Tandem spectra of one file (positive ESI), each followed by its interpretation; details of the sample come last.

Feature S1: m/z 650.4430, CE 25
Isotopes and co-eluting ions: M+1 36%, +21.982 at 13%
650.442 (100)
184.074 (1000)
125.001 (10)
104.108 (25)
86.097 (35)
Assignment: Composition C33H65NO9P+; not identified further. Confidence 0.98. Eluted at 2.9 min.
Assigned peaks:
- 184.074 C5H15NO4P+
- 650.442 C33H65NO9P+ (precursor)

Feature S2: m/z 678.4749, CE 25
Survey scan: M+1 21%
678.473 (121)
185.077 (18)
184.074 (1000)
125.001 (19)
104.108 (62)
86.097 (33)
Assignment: Composition C35H69NO9P+; not identified further. Confidence 0.98. Eluted at 2.9 min.
Assigned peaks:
- 104.108 C5H14NO+
- 184.074 C5H15NO4P+
- 678.473 C35H69NO9P+ (precursor)

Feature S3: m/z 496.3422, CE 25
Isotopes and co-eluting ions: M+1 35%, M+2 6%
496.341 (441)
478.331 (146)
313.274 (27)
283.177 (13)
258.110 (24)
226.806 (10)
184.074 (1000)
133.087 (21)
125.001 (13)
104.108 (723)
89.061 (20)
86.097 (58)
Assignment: Lipid: LPC 16:0 (C24H50NO7P, [M+H]+). Eluted at 3.0 min.
Assigned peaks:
- 86.097 C5H12N+
- 104.108 C5H14NO+
- 184.074 C5H15NO4P+
- 496.341 C24H51NO7P+ (precursor)

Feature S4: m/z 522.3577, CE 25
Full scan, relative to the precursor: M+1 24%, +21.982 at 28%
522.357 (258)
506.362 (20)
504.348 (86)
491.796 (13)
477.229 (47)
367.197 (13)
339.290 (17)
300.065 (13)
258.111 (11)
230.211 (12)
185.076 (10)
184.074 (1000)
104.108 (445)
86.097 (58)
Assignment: [M+H]+ of LPC 18:1, C26H52NO7P (rule-based lipid annotation). Eluted at 3.0 min.
Assigned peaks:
- 86.097 C5H12N+
- 104.108 C5H14NO+
- 184.074 C5H15NO4P+
- 504.348 C26H51NO6P+ loss of H2O
- 522.357 C26H53NO7P+ (precursor)

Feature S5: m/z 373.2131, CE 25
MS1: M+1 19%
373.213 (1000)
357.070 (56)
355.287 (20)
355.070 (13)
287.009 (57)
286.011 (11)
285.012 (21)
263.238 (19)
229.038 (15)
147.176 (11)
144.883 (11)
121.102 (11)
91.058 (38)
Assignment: Unassigned. Eluted at 3.0 min.

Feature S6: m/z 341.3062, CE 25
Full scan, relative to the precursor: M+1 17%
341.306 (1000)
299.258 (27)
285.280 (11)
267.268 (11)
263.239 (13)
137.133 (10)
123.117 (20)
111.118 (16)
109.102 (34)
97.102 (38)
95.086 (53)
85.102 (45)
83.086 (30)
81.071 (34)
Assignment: Composition C21H41O3+; not identified further. Confidence 1.00. Eluted at 3.0 min.
Assigned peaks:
- 81.071 C6H9+
- 83.086 C6H11+
- 85.102 C6H13+
- 95.086 C7H11+
- 97.102 C7H13+
- 109.102 C8H13+
- 111.118 C8H15+
- 123.117 C9H15+
- 137.133 C10H17+
- 263.239 C18H31O+ loss of C3H10O2
- 341.306 C21H41O3+ (precursor)

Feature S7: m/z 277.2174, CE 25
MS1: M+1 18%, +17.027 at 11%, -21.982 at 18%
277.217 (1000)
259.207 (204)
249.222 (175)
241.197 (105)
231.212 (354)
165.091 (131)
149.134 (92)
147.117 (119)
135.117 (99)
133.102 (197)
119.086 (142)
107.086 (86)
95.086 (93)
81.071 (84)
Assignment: Composition C18H29O2+; not identified further. Confidence 1.00. Eluted at 3.0 min.
Assigned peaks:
- 81.071 C6H9+
- 95.086 C7H11+
- 107.086 C8H11+
- 119.086 C9H11+
- 133.102 C10H13+
- 135.117 C10H15+
- 147.117 C11H15+
- 149.134 C11H17+
- 231.212 C17H27+ loss of CH2O2
- 241.197 C18H25+ loss of 2 H2O
- 249.222 C17H29O+ loss of CO
- 277.217 C18H29O2+ (precursor)

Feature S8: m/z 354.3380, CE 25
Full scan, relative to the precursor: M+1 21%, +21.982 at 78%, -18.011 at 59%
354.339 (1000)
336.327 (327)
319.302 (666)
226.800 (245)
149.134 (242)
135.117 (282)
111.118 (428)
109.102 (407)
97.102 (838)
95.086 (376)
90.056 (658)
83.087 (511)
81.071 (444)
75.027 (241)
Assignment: Composition C22H44NO2+; not identified further. Confidence 0.98. Eluted at 3.0 min.
Assigned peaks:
- 81.071 C6H9+
- 83.087 C6H11+
- 90.056 C3H8NO2+
- 95.086 C7H11+
- 97.102 C7H13+
- 109.102 C8H13+
- 111.118 C8H15+
- 135.117 C10H15+
- 149.134 C11H17+
- 319.302 C22H39O+ loss of H2O + NH3
- 354.339 C22H44NO2+ (precursor)

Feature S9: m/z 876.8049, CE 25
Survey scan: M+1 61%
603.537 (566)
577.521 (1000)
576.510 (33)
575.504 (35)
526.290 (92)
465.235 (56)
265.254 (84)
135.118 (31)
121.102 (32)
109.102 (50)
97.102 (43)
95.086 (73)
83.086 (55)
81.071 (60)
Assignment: triacylglycerol; TG 52:2; C55H102O6; [M+NH4]+. Eluted at 3.1 min.
Assigned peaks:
- 81.071 C6H9+
- 83.086 C6H11+
- 95.086 C7H11+
- 97.102 C7H13+
- 109.102 C8H13+

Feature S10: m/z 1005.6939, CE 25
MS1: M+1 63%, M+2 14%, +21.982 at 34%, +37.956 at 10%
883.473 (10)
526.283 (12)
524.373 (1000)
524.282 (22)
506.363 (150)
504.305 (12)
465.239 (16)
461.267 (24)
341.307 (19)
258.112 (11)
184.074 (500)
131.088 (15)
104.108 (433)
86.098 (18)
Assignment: No annotation. Eluted at 3.1 min.

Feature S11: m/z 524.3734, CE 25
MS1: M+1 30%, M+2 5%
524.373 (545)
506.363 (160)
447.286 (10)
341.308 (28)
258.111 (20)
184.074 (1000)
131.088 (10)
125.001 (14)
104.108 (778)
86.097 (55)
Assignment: LPC 18:0, C26H54NO7P, [M+H]+; lysophosphatidylcholine by its class-specific fragments. May be an in-source fragment of S10. Eluted at 3.1 min.
Assigned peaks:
- 86.097 C5H12N+
- 104.108 C5H14NO+
- 184.074 C5H15NO4P+
- 506.363 C26H53NO6P+ loss of H2O
- 524.373 C26H55NO7P+ (precursor)

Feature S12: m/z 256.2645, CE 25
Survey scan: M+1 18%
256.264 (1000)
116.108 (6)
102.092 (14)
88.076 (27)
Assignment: Composition C16H34NO+; not identified further. May be an in-source fragment. Confidence 1.00. Eluted at 3.1 min.
Assigned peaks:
- 88.076 C4H10NO+
- 102.092 C5H12NO+
- 116.108 C6H14NO+
- 256.264 C16H34NO+ (precursor)

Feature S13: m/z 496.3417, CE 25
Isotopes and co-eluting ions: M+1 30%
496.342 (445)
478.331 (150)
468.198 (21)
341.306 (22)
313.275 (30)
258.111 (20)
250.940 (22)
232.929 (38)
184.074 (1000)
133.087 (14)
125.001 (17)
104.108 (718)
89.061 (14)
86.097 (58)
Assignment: LPC 16:0, C24H50NO7P, [M+H]+; lysophosphatidylcholine by its class-specific fragments. Eluted at 3.1 min.
Assigned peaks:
- 86.097 C5H12N+
- 104.108 C5H14NO+
- 184.074 C5H15NO4P+
- 496.342 C24H51NO7P+ (precursor)

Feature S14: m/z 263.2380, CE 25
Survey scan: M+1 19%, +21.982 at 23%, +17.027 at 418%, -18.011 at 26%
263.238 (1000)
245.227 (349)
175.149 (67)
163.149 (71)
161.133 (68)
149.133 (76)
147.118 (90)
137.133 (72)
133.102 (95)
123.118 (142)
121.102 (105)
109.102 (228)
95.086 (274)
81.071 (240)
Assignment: Composition C18H31O+; not identified further. Likely class: Fatty Acyls. Confidence 1.00. Eluted at 3.1 min.
Assigned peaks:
- 81.071 C6H9+
- 95.086 C7H11+
- 109.102 C8H13+
- 123.118 C9H15+
- 133.102 C10H13+
- 137.133 C10H17+
- 147.118 C11H15+
- 149.133 C11H17+
- 161.133 C12H17+
- 163.149 C12H19+
- 175.149 C13H19+ loss of C5H12O
- 245.227 C18H29+ loss of H2O
- 263.238 C18H31O+ (precursor)

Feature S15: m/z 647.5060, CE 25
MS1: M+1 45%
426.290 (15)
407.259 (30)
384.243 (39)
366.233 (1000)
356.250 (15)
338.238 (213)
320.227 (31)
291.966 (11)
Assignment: No confident match or formula. Eluted at 3.2 min.

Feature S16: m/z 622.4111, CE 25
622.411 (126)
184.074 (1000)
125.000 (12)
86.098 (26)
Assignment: Likely formula C31H61NO9P ([M]+, ion C31H61NO9P+). Confidence 0.94. Eluted at 3.2 min.
Assigned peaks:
- 184.074 C5H15NO4P+
- 622.411 C31H61NO9P+ (precursor)

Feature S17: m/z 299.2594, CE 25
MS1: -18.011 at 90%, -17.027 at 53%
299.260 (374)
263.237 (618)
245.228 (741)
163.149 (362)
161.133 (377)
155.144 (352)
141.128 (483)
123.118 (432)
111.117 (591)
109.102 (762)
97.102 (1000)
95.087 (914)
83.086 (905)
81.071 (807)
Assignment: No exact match. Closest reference: FA 18:2 ([M+H]+ 281.2475), shifted by +18.0106 (+H2O). (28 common, 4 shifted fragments) Ion formula C18H35O3+. Likely change: water added: a hydrated form, or a less dehydrated ion of the same compound. The formula is firmer than the structure. Eluted at 3.2 min.
Assigned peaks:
- 81.071 C6H9+
- 83.086 C6H11+
- 95.087 C7H11+
- 97.102 C7H13+
- 109.102 C8H13+
- 111.117 C8H15+
- 123.118 C9H15+
- 141.128 C9H17O+
- 155.144 C10H19O+
- 161.133 C12H17+
- 163.149 C12H19+
- 245.228 C18H29+ loss of 3 H2O
- 299.260 C18H35O3+ (precursor)

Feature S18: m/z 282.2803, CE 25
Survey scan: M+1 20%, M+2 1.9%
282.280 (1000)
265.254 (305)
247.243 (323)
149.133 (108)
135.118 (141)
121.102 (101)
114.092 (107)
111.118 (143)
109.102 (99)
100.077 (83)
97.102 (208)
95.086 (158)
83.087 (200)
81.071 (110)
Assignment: Composition C18H36NO+; not identified further. Confidence 1.00. Eluted at 3.2 min.
Assigned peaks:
- 81.071 C6H9+
- 83.087 C6H11+
- 95.086 C7H11+
- 97.102 C7H13+
- 100.077 C5H10NO+
- 109.102 C8H13+
- 111.118 C8H15+
- 114.092 C6H12NO+
- 135.118 C10H15+
- 149.133 C11H17+
- 247.243 C18H31+ loss of H2O + NH3
- 282.280 C18H36NO+ (precursor)

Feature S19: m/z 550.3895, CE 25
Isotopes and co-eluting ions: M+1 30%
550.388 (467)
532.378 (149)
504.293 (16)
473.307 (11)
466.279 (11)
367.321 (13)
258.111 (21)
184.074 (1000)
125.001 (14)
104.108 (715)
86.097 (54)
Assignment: Lipid: LPC 20:1 (C28H56NO7P, [M+H]+). Eluted at 3.2 min.
Assigned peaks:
- 86.097 C5H12N+
- 104.108 C5H14NO+
- 184.074 C5H15NO4P+
- 550.388 C28H57NO7P+ (precursor)

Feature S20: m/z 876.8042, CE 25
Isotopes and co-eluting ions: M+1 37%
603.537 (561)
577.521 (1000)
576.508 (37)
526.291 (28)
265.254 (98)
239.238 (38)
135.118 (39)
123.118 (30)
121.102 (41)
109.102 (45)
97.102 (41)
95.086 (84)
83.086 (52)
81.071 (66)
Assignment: triacylglycerol; TG 52:2; C55H102O6; [M+NH4]+. Eluted at 3.2 min.
Assigned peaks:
- 81.071 C6H9+
- 83.086 C6H11+
- 95.086 C7H11+
- 97.102 C7H13+
- 109.102 C8H13+

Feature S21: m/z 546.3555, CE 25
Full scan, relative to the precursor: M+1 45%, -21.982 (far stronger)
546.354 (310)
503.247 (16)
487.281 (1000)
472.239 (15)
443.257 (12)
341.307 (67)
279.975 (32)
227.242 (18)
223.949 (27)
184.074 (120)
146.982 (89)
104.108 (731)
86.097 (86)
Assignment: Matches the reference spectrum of LPC 18:0: C26H54NO7P, ion [M+Na]+. Eluted at 3.2 min.
Assigned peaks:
- 104.108 C5H14NO+
- 146.982 C2H5NaO4P+
- 341.307 C21H41O3+
- 546.354 C26H54NNaO7P+ (precursor)

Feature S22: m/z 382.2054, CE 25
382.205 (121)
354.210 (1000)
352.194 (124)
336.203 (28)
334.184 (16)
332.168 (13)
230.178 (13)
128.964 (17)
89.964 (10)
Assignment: Unassigned. Eluted at 3.2 min.

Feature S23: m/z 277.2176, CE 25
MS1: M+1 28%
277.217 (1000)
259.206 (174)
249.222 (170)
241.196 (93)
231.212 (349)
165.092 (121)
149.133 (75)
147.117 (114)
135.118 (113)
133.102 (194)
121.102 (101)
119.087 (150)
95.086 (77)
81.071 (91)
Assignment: Composition C18H29O2+; not identified further. Confidence 1.00. Eluted at 3.2 min.
Assigned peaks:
- 81.071 C6H9+
- 95.086 C7H11+
- 119.087 C9H11+
- 133.102 C10H13+
- 135.118 C10H15+
- 147.117 C11H15+
- 149.133 C11H17+
- 165.092 C10H13O2+
- 231.212 C17H27+ loss of CH2O2
- 277.217 C18H29O2+ (precursor)

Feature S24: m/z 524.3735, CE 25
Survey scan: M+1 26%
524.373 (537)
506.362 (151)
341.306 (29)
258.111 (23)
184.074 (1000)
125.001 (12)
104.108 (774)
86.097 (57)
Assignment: Lipid: LPC 18:0 (C26H54NO7P, [M+H]+). The spectrum gives chain length, not branching or attachment site. Eluted at 3.2 min.
Assigned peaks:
- 86.097 C5H12N+
- 104.108 C5H14NO+
- 184.074 C5H15NO4P+
- 524.373 C26H55NO7P+ (precursor)

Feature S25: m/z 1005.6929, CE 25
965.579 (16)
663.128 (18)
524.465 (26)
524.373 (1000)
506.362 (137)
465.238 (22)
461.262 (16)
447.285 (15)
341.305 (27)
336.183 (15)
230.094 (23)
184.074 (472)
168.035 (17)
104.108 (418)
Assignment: Not annotated. Eluted at 3.2 min.

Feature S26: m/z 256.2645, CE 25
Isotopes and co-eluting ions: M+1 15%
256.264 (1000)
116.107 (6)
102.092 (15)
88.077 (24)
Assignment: Composition C16H34NO+; not identified further. May be an in-source fragment. Confidence 1.00. Eluted at 3.2 min.
Assigned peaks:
- 88.077 C4H10NO+
- 102.092 C5H12NO+
- 116.107 C6H14NO+
- 256.264 C16H34NO+ (precursor)

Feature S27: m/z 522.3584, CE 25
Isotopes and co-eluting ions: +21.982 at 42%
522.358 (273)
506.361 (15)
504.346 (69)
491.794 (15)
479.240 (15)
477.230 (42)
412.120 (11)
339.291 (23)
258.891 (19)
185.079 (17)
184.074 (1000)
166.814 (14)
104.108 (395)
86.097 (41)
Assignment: LPC 18:1, C26H52NO7P, [M+H]+; lysophosphatidylcholine by its class-specific fragments. Double-bond position and branching are not determined. Eluted at 3.2 min.
Assigned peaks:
- 86.097 C5H12N+
- 104.108 C5H14NO+
- 184.074 C5H15NO4P+
- 522.358 C26H53NO7P+ (precursor)

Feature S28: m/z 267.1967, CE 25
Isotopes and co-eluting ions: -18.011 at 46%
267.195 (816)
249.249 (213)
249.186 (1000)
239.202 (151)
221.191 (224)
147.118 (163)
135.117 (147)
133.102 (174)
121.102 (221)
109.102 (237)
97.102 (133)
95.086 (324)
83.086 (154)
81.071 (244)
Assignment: No confident match or formula. Eluted at 3.2 min.

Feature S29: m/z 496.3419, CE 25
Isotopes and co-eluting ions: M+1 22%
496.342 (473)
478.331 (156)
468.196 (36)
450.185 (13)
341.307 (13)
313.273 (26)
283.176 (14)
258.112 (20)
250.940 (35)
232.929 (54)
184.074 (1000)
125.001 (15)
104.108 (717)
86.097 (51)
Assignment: lysophosphatidylcholine; LPC 16:0; C24H50NO7P; [M+H]+. Eluted at 3.2 min.
Assigned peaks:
- 86.097 C5H12N+
- 104.108 C5H14NO+
- 184.074 C5H15NO4P+
- 478.331 C24H49NO6P+ loss of H2O
- 496.342 C24H51NO7P+ (precursor)

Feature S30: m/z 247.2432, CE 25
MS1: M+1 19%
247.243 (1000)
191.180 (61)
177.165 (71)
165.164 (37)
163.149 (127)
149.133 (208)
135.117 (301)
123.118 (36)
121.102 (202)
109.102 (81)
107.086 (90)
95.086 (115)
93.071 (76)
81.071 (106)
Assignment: Composition C18H31+; not identified further. Confidence 1.00. Eluted at 3.2 min.
Assigned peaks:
- 81.071 C6H9+
- 93.071 C7H9+
- 95.086 C7H11+
- 107.086 C8H11+
- 109.102 C8H13+
- 123.118 C9H15+
- 135.117 C10H15+
- 149.133 C11H17+ loss of C7H14
- 163.149 C12H19+ loss of C6H12
- 165.164 C12H21+ loss of C6H10
- 177.165 C13H21+ loss of C5H10
- 191.180 C14H23+ loss of C4H8
- 247.243 C18H31+ (precursor)

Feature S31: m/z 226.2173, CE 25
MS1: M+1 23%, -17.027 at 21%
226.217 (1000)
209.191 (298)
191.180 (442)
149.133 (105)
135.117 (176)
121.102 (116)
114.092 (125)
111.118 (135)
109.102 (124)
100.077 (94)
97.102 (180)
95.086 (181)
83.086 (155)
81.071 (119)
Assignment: Composition C14H28NO+; not identified further. Confidence 0.92. Eluted at 3.3 min.
Assigned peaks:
- 81.071 C6H9+
- 83.086 C6H11+
- 95.086 C7H11+
- 97.102 C7H13+
- 100.077 C5H10NO+
- 109.102 C8H13+
- 111.118 C8H15+
- 114.092 C6H12NO+
- 149.133 C11H17+ loss of C3H11NO
- 191.180 C14H23+ loss of H2O + NH3
- 209.191 C14H25O+ loss of NH3
- 226.217 C14H28NO+ (precursor)

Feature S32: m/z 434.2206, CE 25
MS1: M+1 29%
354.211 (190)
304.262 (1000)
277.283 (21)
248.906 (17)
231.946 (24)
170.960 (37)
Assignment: No annotation. Eluted at 3.3 min.

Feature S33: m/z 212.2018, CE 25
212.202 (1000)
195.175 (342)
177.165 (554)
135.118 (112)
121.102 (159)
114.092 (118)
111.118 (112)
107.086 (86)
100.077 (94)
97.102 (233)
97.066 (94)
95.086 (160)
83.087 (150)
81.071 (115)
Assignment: Composition C13H26NO+; not identified further. Confidence 0.99. Eluted at 3.3 min.
Assigned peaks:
- 81.071 C6H9+
- 83.087 C6H11+
- 95.086 C7H11+
- 97.066 C6H9O+
- 97.102 C7H13+
- 100.077 C5H10NO+
- 107.086 C8H11+
- 111.118 C8H15+
- 114.092 C6H12NO+ loss of C7H14
- 135.118 C10H15+ loss of C3H11NO
- 177.165 C13H21+ loss of H2O + NH3
- 195.175 C13H23O+ loss of NH3
- 212.202 C13H26NO+ (precursor)

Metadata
Instrument: Thermo Q Exactive Plus Orbitrap
Run details: method: positive mode, reversed phase C18; run type: pooled QC; material: Liver; chromatography: Reversed phase; ACQUITY UPLC CSH C18 (100 x 2.1mm,1.7um)
Dataset: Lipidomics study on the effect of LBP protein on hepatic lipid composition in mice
